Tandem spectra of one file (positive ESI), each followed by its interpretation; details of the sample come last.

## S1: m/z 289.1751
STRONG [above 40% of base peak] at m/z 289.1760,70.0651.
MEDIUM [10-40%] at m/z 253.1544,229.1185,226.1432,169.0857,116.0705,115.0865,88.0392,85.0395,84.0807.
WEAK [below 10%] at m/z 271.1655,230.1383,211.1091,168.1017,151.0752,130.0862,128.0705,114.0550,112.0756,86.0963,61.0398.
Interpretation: Ion C13H25N2O5+, likely [M+H]+ of C13H24N2O5; structure open. Likely class: Carboxylic acids and derivatives. RT 33 s.
Peak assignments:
- 70.0651 C4H8N+
- 84.0807 C5H10N+
- 85.0395 C3H5N2O+
- 86.0963 C5H12N+
- 88.0392 C3H6NO2+
- 112.0756 C6H10NO+ loss of C7H15NO4
- 114.0550 C5H8NO2+ loss of C8H17NO3
- 115.0865 C5H11N2O+ loss of C8H14O4
- 116.0705 C5H10NO2+ loss of C8H15NO3
- 128.0705 C6H10NO2+ loss of C7H15NO3
- 130.0862 C6H12NO2+ loss of C7H13NO3
- 151.0752 C9H11O2+ loss of C4H14N2O3
- 168.1017 C9H14NO2+ loss of C4H11NO3
- 169.0857 C9H13O3+ loss of C4H12N2O2
- 226.1432 C12H20NO3+ loss of CH5NO2
- 229.1185 C10H17N2O4+ loss of C3H8O
- 230.1383 C11H20NO4+ loss of C2H5NO
- 253.1544 C13H21N2O3+ loss of 2 H2O
- 271.1655 C13H23N2O4+ loss of H2O
- 289.1760 C13H25N2O5+ (precursor)
Chance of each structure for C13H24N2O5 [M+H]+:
- 8-[(4-amino-1-carboxybutyl)amino]-8-oxooctanoic acid, NCCCC(NC(=O)CCCCCCC(=O)O)C(=O)O (in silico) 0.12
- something else 0.88

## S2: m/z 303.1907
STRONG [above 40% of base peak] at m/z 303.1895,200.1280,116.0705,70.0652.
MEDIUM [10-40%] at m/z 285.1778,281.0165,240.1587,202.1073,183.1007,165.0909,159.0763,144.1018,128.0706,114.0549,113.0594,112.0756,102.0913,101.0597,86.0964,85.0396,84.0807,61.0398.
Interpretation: Ion C14H27N2O5+, likely [M+H]+ of C14H26N2O5; structure open. RT 35 s.
Peak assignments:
- 70.0652 C4H8N+
- 84.0807 C5H10N+
- 85.0396 C3H5N2O+
- 86.0964 C5H12N+
- 101.0597 C5H9O2+
- 102.0913 C5H12NO+
- 112.0756 C6H10NO+ loss of C8H17NO4
- 113.0594 C6H9O2+ loss of C8H18N2O3
- 114.0549 C5H8NO2+ loss of C9H19NO3
- 116.0705 C5H10NO2+ loss of C9H17NO3
- 128.0706 C6H10NO2+ loss of C8H17NO3
- 144.1018 C7H14NO2+ loss of C7H13NO3
- 159.0763 C6H11N2O3+ loss of C8H16O2
- 165.0909 C10H13O2+ loss of C4H14N2O3
- 183.1007 C10H15O3+ loss of C4H12N2O2
- 200.1280 C10H18NO3+ loss of C4H9NO2
- 202.1073 C9H16NO4+ loss of C5H11NO
- 240.1587 C13H22NO3+ loss of CH5NO2
- 303.1895 C14H27N2O5+ (precursor)

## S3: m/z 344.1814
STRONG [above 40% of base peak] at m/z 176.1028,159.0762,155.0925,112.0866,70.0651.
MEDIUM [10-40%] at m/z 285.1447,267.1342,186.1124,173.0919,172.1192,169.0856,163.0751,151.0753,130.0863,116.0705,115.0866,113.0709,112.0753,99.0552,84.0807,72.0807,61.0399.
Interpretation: Ion C15H26N3O6+, likely [M+H]+ of C15H25N3O6; structure open. RT 35 s.
Peak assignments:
- 70.0651 C4H8N+
- 72.0807 C4H10N+
- 84.0807 C5H10N+
- 99.0552 C4H7N2O+
- 112.0753 C6H10NO+
- 112.0866 C5H10N3+
- 113.0709 C5H9N2O+
- 115.0866 C5H11N2O+
- 116.0705 C5H10NO2+
- 130.0863 C6H12NO2+
- 151.0753 C9H11O2+ loss of C6H15N3O4
- 159.0762 C6H11N2O3+ loss of C9H15NO3
- 163.0751 C10H11O2+ loss of C5H15N3O4
- 169.0856 C9H13O3+ loss of C6H13N3O3
- 173.0919 C7H13N2O3+ loss of C8H13NO3
- 176.1028 C6H14N3O3+ loss of C9H12O3
- 186.1124 C9H16NO3+ loss of C6H10N2O3
- 267.1342 C13H19N2O4+ loss of C2H7NO2
- 285.1447 C13H21N2O5+ loss of C2H5NO

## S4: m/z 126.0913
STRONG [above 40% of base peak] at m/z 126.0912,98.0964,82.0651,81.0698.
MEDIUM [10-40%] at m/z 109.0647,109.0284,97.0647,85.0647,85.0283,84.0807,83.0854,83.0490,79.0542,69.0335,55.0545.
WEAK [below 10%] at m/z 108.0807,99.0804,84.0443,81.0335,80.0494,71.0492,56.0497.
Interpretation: Composition C7H12NO+; not identified further. RT 37 s.
Peak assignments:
- 55.0545 C4H7+ loss of C3H5NO
- 56.0497 C3H6N+ loss of C4H6O
- 69.0335 C4H5O+ loss of C3H7N
- 71.0492 C4H7O+ loss of C3H5N
- 79.0542 C6H7+ loss of CH5NO
- 80.0494 C5H6N+ loss of C2H6O
- 81.0335 C5H5O+ loss of C2H7N
- 81.0698 C6H9+ loss of CH3NO
- 82.0651 C5H8N+ loss of C2H4O
- 83.0490 C5H7O+ loss of C2H5N
- 83.0854 C6H11+ loss of HNCO
- 84.0443 C4H6NO+ loss of C3H6
- 84.0807 C5H10N+ loss of C2H2O
- 85.0647 C5H9O+ loss of C2H3N
- 97.0647 C6H9O+ loss of CH3N
- 98.0964 C6H12N+ loss of CO
- 99.0804 C6H11O+ loss of HCN
- 108.0807 C7H10N+ loss of H2O
- 109.0647 C7H9O+ loss of NH3
- 126.0912 C7H12NO+ (precursor)

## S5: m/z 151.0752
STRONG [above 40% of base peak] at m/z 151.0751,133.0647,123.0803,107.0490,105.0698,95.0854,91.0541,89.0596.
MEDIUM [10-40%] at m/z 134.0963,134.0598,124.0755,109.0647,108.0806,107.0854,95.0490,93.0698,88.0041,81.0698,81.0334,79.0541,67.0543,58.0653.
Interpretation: Composition C9H11O2+; not identified further. Possibly formed in the source. Co-elutes with S3, which gives this ion as a fragment: possibly formed in the source. RT 37 s.
Peak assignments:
- 67.0543 C5H7+ loss of C4H4O2
- 79.0541 C6H7+ loss of C3H4O2
- 81.0334 C5H5O+ loss of C4H6O
- 81.0698 C6H9+ loss of C3H2O2
- 91.0541 C7H7+ loss of C2H4O2
- 93.0698 C7H9+ loss of C2H2O2
- 95.0490 C6H7O+ loss of C3H4O
- 95.0854 C7H11+ loss of C2O2
- 105.0698 C8H9+ loss of CH2O2
- 107.0490 C7H7O+ loss of C2H4O
- 107.0854 C8H11+ loss of CO2
- 109.0647 C7H9O+ loss of C2H2O
- 123.0803 C8H11O+ loss of CO
- 133.0647 C9H9O+ loss of H2O
- 151.0751 C9H11O2+ (precursor)

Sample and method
Source given for the study: built environment
MS platform: Q Exactive
Preparation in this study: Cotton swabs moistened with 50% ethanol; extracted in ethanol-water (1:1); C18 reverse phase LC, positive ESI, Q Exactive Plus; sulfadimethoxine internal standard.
Surface location: door_handle_lab
Material: metal surface swab
Setting: research building
Method: C18 positive ESI Q Exactive Plus
Extract: 50% ethanol
Dataset: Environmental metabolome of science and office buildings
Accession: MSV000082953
